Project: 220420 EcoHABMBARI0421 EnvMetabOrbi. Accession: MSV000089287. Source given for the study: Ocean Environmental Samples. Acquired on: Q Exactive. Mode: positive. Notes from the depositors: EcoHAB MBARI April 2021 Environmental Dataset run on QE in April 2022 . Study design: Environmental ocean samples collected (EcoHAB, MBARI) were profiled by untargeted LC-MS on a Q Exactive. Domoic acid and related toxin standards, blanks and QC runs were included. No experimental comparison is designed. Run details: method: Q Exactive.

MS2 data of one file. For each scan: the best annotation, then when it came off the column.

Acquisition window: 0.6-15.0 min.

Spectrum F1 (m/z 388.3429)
# OTHER PEAKS (≤ 15 %)
88.0759 [C4H10NO+] 91.0544 [C7H7+] 95.0857 [C7H11+] 114.0916 [C6H12NO+] 150.1130 169.1226 [C10H17O2+] 237.1489 296.3316
# MAIN PEAKS (> 15 %)
132.1022 [C6H14NO2+] 141.0912 [C8H13O2+] 283.2637 [C18H35O2+] 388.3441 [C22H46NO4+ precursor]
Call: C22H46NO4+; most likely C22H45NO4 as [M+H]+. No structure assigned. Class: Fatty Acyls. Retention time: 9.92 min.
Chance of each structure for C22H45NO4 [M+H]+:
- 2-[bis(2-hydroxyethyl)amino]ethyl hexadecanoate, CCCCCCCCCCCCCCCC(=O)OCCN(CCO)CCO: 43%
- other: 57%

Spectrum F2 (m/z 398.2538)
# MAIN PEAKS (> 15 %)
79.0545 [C6H7+] 81.0702 [C6H9+] 91.0543 [C7H7+] 93.0701 [C7H9+] 99.0442 [C5H7O2+] 105.0700 [C8H9+] 111.0442 [C6H7O2+] 117.0700 [C9H9+] 119.0858 [C9H11+] 125.0599 [C7H9O2+] 129.0548 [C6H9O3+] 135.1170 [C10H15+] 143.0704 [C7H11O3+] 189.1276 [C13H17O+]
Call: C21H36NO6+; most likely C21H32O6 as [M+NH4]+. No structure assigned. Retention time: 9.61 min.

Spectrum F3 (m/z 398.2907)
# MAIN PEAKS (> 15 %)
79.0545 [C6H7+] 81.0701 [C6H9+] 91.0544 [C7H7+] 93.0699 [C7H9+] 99.0442 [C5H7O2+] 101.0598 [C5H9O2+] 117.0699 [C9H9+] 119.0856 [C9H11+] 121.0648 [C8H9O+] 131.0706 [C6H11O3+] 131.0855 [C10H11+] 133.1015 [C10H13+] 145.1011 [C11H13+] 380.3176
Call: C22H40NO5+; most likely C22H36O5 as [M+NH4]+. No structure assigned. Retention time: 9.84 min.

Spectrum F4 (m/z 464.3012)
# MAIN PEAKS (> 15 %)
95.0856 [C7H11+] 107.0856 [C8H11+] 109.1013 [C8H13+] 121.1013 [C9H13+] 133.1013 [C10H13+] 135.1169 [C10H15+] 145.1012 [C11H13+] 151.1118 [C10H15O+] 159.1172 [C12H15+] 171.1169 [C13H15+] 173.1326 [C13H17+] 185.1329 [C14H17+] 428.2801 [C26H38NO4+ (loss of 2 H2O)] 446.2903 [C26H40NO5+ (loss of H2O)]
Call: C26H42NO6+; most likely C26H41NO6 as [M+H]+. No structure assigned. Retention time: 9.40 min.

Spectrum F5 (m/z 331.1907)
# MAIN PEAKS (> 15 %)
83.0493 [C5H7O+] 91.0542 [C7H7+] 93.0702 [C7H9+] 105.0701 [C8H9+] 107.0860 [C8H11+] 119.0857 [C9H11+] 131.0855 [C10H11+] 145.1014 [C11H13+] 149.0960 [C10H13O+] 151.0755 [C9H11O2+] 175.0752 [C11H11O2+] 271.1694 313.1799 331.1900 [C20H27O4+ precursor]
Call: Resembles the [M+H]+ spectrum of 4-Androsten-11beta-ol-3,17-dione (CC12CC(O)C3C(CCC4=CC(=O)CCC43C)C1CCC2=O, m/z 303.1955); the precursor differs by +CO. That gives C20H26O4 ([M+H]+). The formula is firmer than the structure. Retention time: 9.47 min.

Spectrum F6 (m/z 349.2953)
# OTHER PEAKS (≤ 15 %)
93.0700 97.1014 107.0704 [C4H11O3+] 135.0806 [C9H11O+] 151.0967 [C6H15O4+] 177.1122 247.1703
# MAIN PEAKS (> 15 %)
85.1014 [C6H13+] 89.0599 133.0862 195.1231 [C8H19O5+]
Call: C19H41O5+; most likely C19H40O5 as [M+H]+. No structure assigned. Retention time: 10.53 min.
Chance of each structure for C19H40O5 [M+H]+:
- 2-[2-[2-(2-undecoxyethoxy)ethoxy]ethoxy]ethanol, CCCCCCCCCCCOCCOCCOCCOCCO: 30%
- 2-[2-[2-[2-(3-methyldecoxy)ethoxy]ethoxy]ethoxy]ethanol, CCCCCCCC(C)CCOCCOCCOCCOCCO: 6%
- 2-[2-[2-[2-(2-methyldecoxy)ethoxy]ethoxy]ethoxy]ethanol, CCCCCCCCC(C)COCCOCCOCCOCCO: 5%
- 2-[2-[2-[2-(9-methyldecoxy)ethoxy]ethoxy]ethoxy]ethanol, CC(C)CCCCCCCCOCCOCCOCCOCCO: 4%
- 2-[2-[2-[2-(4-methyldecoxy)ethoxy]ethoxy]ethoxy]ethanol, CCCCCCC(C)CCCOCCOCCOCCOCCO: 3%
- other: 52%

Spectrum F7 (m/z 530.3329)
# MAIN PEAKS (> 15 %)
81.0702 [C6H9+] 91.0543 [C7H7+] 93.0701 [C7H9+] 95.0857 [C7H11+] 105.0700 [C8H9+] 119.0857 [C9H11+] 121.1014 [C9H13+] 133.1013 [C10H13+] 135.1170 [C10H15+] 147.1169 [C11H15+] 161.1327 [C12H17+] 175.1482 [C13H19+] 241.1956 [C18H25+] 259.2061 [C18H27O+]
Call: Formula only (level 4): ion C27H48NO9+; adduct uncertain. Retention time: 9.65 min.

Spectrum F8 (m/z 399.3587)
# OTHER PEAKS (≤ 15 %)
116.0707 [C5H10NO2+] 325.3217
# MAIN PEAKS (> 15 %)
130.0864 [C6H12NO2+] 228.1961 [C13H26NO2+] 399.3587 [C23H47N2O3+ precursor]
Call: C23H47N2O3+; most likely C23H46N2O3 as [M+H]+. No structure assigned. Retention time: 9.63 min.

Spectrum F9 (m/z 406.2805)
# OTHER PEAKS (≤ 15 %)
105.0699 [C8H9+] 107.0857 [C8H11+] 109.1014 [C8H13+] 121.1012 [C9H13+] 223.1125 [C16H15O+]
# MAIN PEAKS (> 15 %)
81.0700 [C6H9+] 83.0494 [C5H7O+] 91.0543 [C7H7+] 93.0700 [C7H9+] 95.0855 [C7H11+] 129.0184 [C5H5O4+] 137.0963 [C9H13O+] 185.0811 [C9H13O4+] 259.1549 [C13H23O5+]
Call: C20H40NO7+; most likely C20H36O7 as [M+NH4]+. No structure assigned. Retention time: 10.46 min.

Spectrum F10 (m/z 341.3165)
# OTHER PEAKS (≤ 15 %)
83.0858 [C6H11+] 91.0546 [C7H7+] 97.1014 [C7H13+] 105.0702 [C8H9+] 225.1277 265.1229 309.1487 313.1584 341.3180 [C20H41N2O2+ precursor]
# MAIN PEAKS (> 15 %)
142.1593 [C9H20N+] 170.1543 [C10H20NO+] 172.1700 [C10H22NO+] 212.1649 [C12H22NO2+] 313.3219 [C19H41N2O+ (loss of CO)]
Call: C20H41N2O2+; most likely C20H40N2O2 as [M+H]+. No structure assigned. Retention time: 10.38 min.

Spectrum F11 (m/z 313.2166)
# MAIN PEAKS (> 15 %)
81.0701 [C6H9+] 91.0544 [C7H7+] 95.0857 [C7H11+] 117.0700 [C9H9+] 129.0700 [C10H9+] 143.0858 [C11H11+] 157.1015 [C12H13+] 169.1011 [C13H13+] 171.1171 [C13H15+] 183.1170 [C14H15+] 197.1327 [C15H17+] 263.1801 [C20H23+ (loss of CH6O2)] 281.1905 [C20H25O+ (loss of CH4O)] 313.2167 [C21H29O2+ precursor]
Call: Composition C21H29O2+; not identified further. Retention time: 9.88 min.

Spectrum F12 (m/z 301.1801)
# MAIN PEAKS (> 15 %)
81.0701 [C6H9+] 93.0700 [C7H9+] 95.0855 [C7H11+] 107.0857 [C8H11+] 109.1016 [C8H13+] 119.0858 [C9H11+] 121.1014 [C9H13+] 208.1250 [C16H16+•] 223.1487 [C17H19+ (loss of C2H6O3)] 241.1596 [C17H21O+ (loss of C2H4O2)] 251.1429 [C18H19O+ (loss of CH6O2)] 269.1544 [C18H21O2+ (loss of CH4O)] 283.1696 [C19H23O2+ (loss of H2O)] 301.1802 [C19H25O3+ precursor]
Call: Composition C19H25O3+; not identified further. Retention time: 9.45 min.

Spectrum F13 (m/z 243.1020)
# OTHER PEAKS (≤ 15 %)
141.0701 [C11H9+] 173.0600 [C11H9O2+ (loss of C4H6O)]
# MAIN PEAKS (> 15 %)
121.0286 [C7H5O2+] 145.0651 [C10H9O+ (loss of C5H6O2)] 149.0600 [C9H9O2+ (loss of C6H6O)] 159.0807 [C11H11O+ (loss of C4H4O2)] 169.0651 [C12H9O+ (loss of C3H6O2)] 179.0858 [C14H11+ (loss of CH2O2 + H2O)] 187.0757 [C12H11O2+ (loss of C3H4O)] 197.0600 [C13H9O2+ (loss of C2H6O)] 197.0963 [C14H13O+ (loss of CH2O2)] 210.0679 [C14H10O2+•] 225.0914 [C15H13O2+ (loss of H2O)] 243.1020 [C15H15O3+ precursor]
Call: Composition C15H15O3+; not identified further. Retention time: 10.02 min.

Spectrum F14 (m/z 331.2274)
# MAIN PEAKS (> 15 %)
81.0702 [C6H9+] 91.0545 [C7H7+] 93.0700 [C7H9+] 95.0858 [C7H11+] 107.0492 [C7H7O+] 119.0856 [C9H11+] 131.0858 [C10H11+] 133.1013 [C10H13+] 143.0859 [C11H11+] 145.1013 [C11H13+] 161.0967 [C11H13O+] 187.1120 [C13H15O+] 299.2013 [C20H27O2+ (loss of CH4O)] 331.2273 [C21H31O3+ precursor]
Call: C21H31O3+; most likely C21H30O3 as [M+H]+. No structure assigned. Retention time: 9.93 min.

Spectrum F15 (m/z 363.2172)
# OTHER PEAKS (≤ 15 %)
79.0545 [C6H7+] 91.0543 [C7H7+] 105.0700 [C8H9+] 109.0649 [C7H9O+] 115.0543 137.0962 [C9H13O+] 145.0650 [C10H9O+]
# MAIN PEAKS (> 15 %)
107.0857 [C8H11+] 117.0700 [C9H9+] 135.0806 [C9H11O+] 163.0756 [C10H11O2+]
Call: C21H31O5+; most likely C21H30O5 as [M+H]+. No structure assigned. Retention time: 9.86 min.

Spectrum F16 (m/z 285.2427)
# OTHER PEAKS (≤ 15 %)
81.0702 [C6H9+] 83.0858 [C6H11+] 89.0599 97.1014 [C7H13+] 103.0755 [C5H11O2+] 109.1014 [C8H13+] 111.1170 [C8H15+] 123.1170 [C9H15+] 137.1327 [C10H17+] 211.2060 [C14H27O+ (loss of C3H6O2)] 229.2167 [C14H29O2+ (loss of C3H4O)]
# MAIN PEAKS (> 15 %)
85.1014 [C6H13+] 95.0857 [C7H11+] 285.2428 [C17H33O3+ precursor]
Call: Composition C17H33O3+; not identified further. Retention time: 9.98 min.

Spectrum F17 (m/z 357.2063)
# OTHER PEAKS (≤ 15 %)
93.0700 [C7H9+] 95.0493 [C6H7O+] 105.0700 [C8H9+] 119.0858 [C9H11+] 121.0650 [C8H9O+] 121.1014 [C9H13+] 131.0854 [C10H11+] 173.0962 [C12H13O+] 210.1127 357.2050 [C22H29O4+ precursor]
# MAIN PEAKS (> 15 %)
149.0964 [C10H13O+] 175.0757 [C11H11O2+] 215.1435 [C15H19O+] 297.1855 [C20H25O2+ (loss of C2H4O2)]
Call: Composition C22H29O4+; not identified further. Class: Prenol lipids. Retention time: 10.57 min.

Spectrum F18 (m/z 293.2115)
# MAIN PEAKS (> 15 %)
79.0545 [C6H7+] 81.0702 [C6H9+] 91.0544 [C7H7+] 93.0701 [C7H9+] 95.0857 [C7H11+] 105.0701 [C8H9+] 107.0858 [C8H11+] 119.0858 [C9H11+] 121.1014 [C9H13+] 131.0859 [C10H11+] 133.1015 [C10H13+] 147.1170 [C11H15+] 149.0964 [C10H13O+] 275.2011 [C18H27O2+ (loss of H2O)]
Call: Composition C18H29O3+; not identified further. Retention time: 10.12 min.

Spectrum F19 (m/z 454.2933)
# OTHER PEAKS (≤ 15 %)
81.0700 [C6H9+] 91.0542 [C7H7+] 93.0699 [C7H9+] 95.0856 [C7H11+] 109.0649 [C7H9O+] 109.1013 [C8H13+] 121.0650 [C8H9O+] 133.1013 [C10H13+] 139.0754 [C8H11O2+] 145.1015 [C11H13+] 155.0105 [C3H8O5P+] 267.0553 282.2797 [C18H36NO+]
# MAIN PEAKS (> 15 %)
313.2742 [C19H37O3+]
Call: lysophosphatidylethanolamine; LPE 16:0; C21H44NO7P; [M+H]+. The spectrum gives chain length, not branching or attachment site. Retention time: 10.01 min.

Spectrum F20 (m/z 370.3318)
# MAIN PEAKS (> 15 %)
81.0702 [C6H9+] 85.1014 [C6H13+] 93.0699 [C7H9+] 95.0856 [C7H11+] 109.1013 [C8H13+] 121.0649 [C8H9O+] 123.1167 [C9H15+] 165.0918 [C10H13O2+] 227.1280 233.1532 314.1181 321.2078 335.2948 [C22H39O2+ (loss of H2O + NH3)] 352.3198
Call: Composition C22H44NO3+; not identified further. Retention time: 10.57 min.

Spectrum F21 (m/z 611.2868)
# OTHER PEAKS (≤ 15 %)
407.2239 [C27H27N4+] 421.2392 451.2155 [C30H29NO3+•] 465.2292 [C29H29N4O2+] 466.2366 479.2440 493.2596 494.2680 537.2502 [C32H33N4O4+ (loss of C3H6O2)] 538.2581 551.2641 565.2812 [C34H37N4O4+ (loss of CH2O2)]
# MAIN PEAKS (> 15 %)
567.2973 [C34H39N4O4+ (loss of CO2)] 611.2861 [C35H39N4O6+ precursor]
Call: C35H39N4O6+; most likely C35H38N4O6 as [M+H]+. No structure assigned. Retention time: 10.34 min.
Chance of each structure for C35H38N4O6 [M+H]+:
- CCC1=C(C)C2=NC1=CC1=NC(=C(CC(=O)OC)C3=NC(=CC4=NC(=C2)C(CC)=C4C)C(C)C3CCC(=O)O)C(C(=O)O)=C1C (in silico): 6%
- CCC1c2cc3[nH]c4c(c3C)C(=O)C(C(=O)O)c4c3nc(cc4[nH]c(cc(n2)C1C)c(C(C)=O)c4C)C(C)C3CCC(=O)OC: 6%
- other: 88%

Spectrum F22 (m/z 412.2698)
# MAIN PEAKS (> 15 %)
79.0545 [C6H7+] 81.0702 [C6H9+] 91.0543 [C7H7+] 93.0701 [C7H9+] 99.0442 [C5H7O2+] 101.0599 [C5H9O2+] 105.0700 [C8H9+] 117.0699 [C9H9+] 129.0699 [C10H9+] 131.0705 [C6H11O3+] 131.0854 [C10H11+] 133.1012 [C10H13+] 171.1170 [C13H15+] 335.0234
Call: C22H38NO6+; most likely C22H34O6 as [M+NH4]+. No structure assigned. Retention time: 9.57 min.

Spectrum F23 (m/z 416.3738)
# OTHER PEAKS (≤ 15 %)
88.0759 [C4H10NO+] 114.0916 [C6H12NO+] 150.1128 283.2638
# MAIN PEAKS (> 15 %)
132.1021 [C6H14NO2+] 311.2950 [C20H39O2+] 416.3740 [C24H50NO4+ precursor]
Call: Composition C24H50NO4+; not identified further. Retention time: 10.33 min.

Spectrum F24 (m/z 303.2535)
# MAIN PEAKS (> 15 %)
81.0701 [C6H9+] 95.0858 [C7H11+] 105.0702 [C8H9+] 107.0858 [C8H11+] 109.1016 [C8H13+] 119.0858 [C9H11+] 133.0651 133.1014 [C10H13+] 149.0599 243.1383 271.1377 271.1640 285.1856 285.2432 [C17H33O3+ (loss of H2O)]
Call: C17H35O4+; most likely C17H34O4 as [M+H]+. No structure assigned. Retention time: 9.83 min.

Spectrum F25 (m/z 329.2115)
# MAIN PEAKS (> 15 %)
79.0546 [C6H7+] 81.0702 [C6H9+] 83.0494 [C5H7O+] 91.0545 [C7H7+] 93.0701 [C7H9+] 105.0703 [C8H9+] 107.0858 [C8H11+] 119.0855 [C9H11+] 129.0697 [C10H9+] 137.0963 [C9H13O+] 145.1015 [C11H13+] 165.0913 [C10H13O2+] 297.1845 [C20H25O2+ (loss of CH4O)] 329.2123 [C21H29O3+ precursor]
Call: Composition C21H29O3+; not identified further. Retention time: 10.53 min.

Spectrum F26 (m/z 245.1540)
# OTHER PEAKS (≤ 15 %)
119.0855 [C9H11+] 121.1013 [C9H13+] 131.0857 [C10H11+] 133.1012 [C10H13+] 143.0860 [C11H11+] 147.0808 [C10H11O+ (loss of C6H10O)] 157.1017 [C12H13+ (loss of C4H8O2)] 163.0755 [C10H11O2+ (loss of C6H10)] 185.1326 [C14H17+ (loss of C2H4O2)] 189.0915 [C12H13O2+ (loss of C4H8)] 199.1482 [C15H19+ (loss of CH2O2)] 227.1436 [C16H19O+ (loss of H2O)]
# MAIN PEAKS (> 15 %)
161.0964 [C11H13O+ (loss of C5H8O)] 245.1541 [C16H21O2+ precursor]
Call: Composition C16H21O2+; not identified further. Possibly formed in the source. Retention time: 10.04 min.

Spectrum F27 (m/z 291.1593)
# OTHER PEAKS (≤ 15 %)
133.0649 [C9H9O+] 133.0860 137.0599 [C8H9O2+] 163.0755 [C10H11O2+] 199.1118 [C14H15O+ (loss of C3H8O3)] 259.1332 [C16H19O3+ (loss of CH4O)]
# MAIN PEAKS (> 15 %)
75.0444 [C3H7O2+] 85.1013 [C6H13+] 89.0598 147.0442 [C9H7O2+] 151.0966 [C6H15O4+] 161.0599 [C10H9O2+] 179.1068 [C11H15O2+] 231.1382 [C15H19O2+ (loss of C2H4O2)]
Call: C17H23O4+; most likely C17H22O4 as [M+H]+. No structure assigned. Retention time: 10.22 min.

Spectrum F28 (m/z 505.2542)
# OTHER PEAKS (≤ 15 %)
81.0702 [C6H9+] 83.0858 95.0857 [C7H11+] 97.1012 107.0856 121.1012 [C9H13+] 176.9927 [C3H7NaO5P+] 505.2559 [C22H43NaO9P+ precursor]
# MAIN PEAKS (> 15 %)
195.0032 [C3H9NaO6P+] 311.2587 [C19H35O3+]
Call: C22H43NaO9P+; most likely C22H43O9P as [M+Na]+. No structure assigned. Retention time: 10.36 min.

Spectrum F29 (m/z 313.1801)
# OTHER PEAKS (≤ 15 %)
91.0544 [C7H7+] 131.0857 [C10H11+] 151.0755 [C9H11O2+] 189.1278 [C13H17O+]
# MAIN PEAKS (> 15 %)
81.0702 [C6H9+] 93.0700 [C7H9+] 105.0702 [C8H9+] 107.0857 [C8H11+] 119.0859 [C9H11+] 133.1013 [C10H13+] 135.0808 [C9H11O+] 161.0963 [C11H13O+] 253.1586 [C18H21O+ (loss of C2H4O2)] 313.1801 [C20H25O3+ precursor]
Call: Composition C20H25O3+; not identified further. Retention time: 10.37 min.

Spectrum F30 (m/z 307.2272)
# MAIN PEAKS (> 15 %)
81.0702 [C6H9+] 93.0700 [C7H9+] 95.0857 [C7H11+] 107.0856 [C8H11+] 119.0857 [C9H11+] 121.1012 [C9H13+] 123.0806 [C8H11O+] 145.1012 [C11H13+] 205.1229 [C13H17O2+] 215.1075 219.1379 [C14H19O2+ (loss of C5H12O)] 243.1022 247.1694 [C16H23O2+ (loss of C3H8O)] 289.1798
Call: Composition C19H31O3+; not identified further. Retention time: 9.43 min.
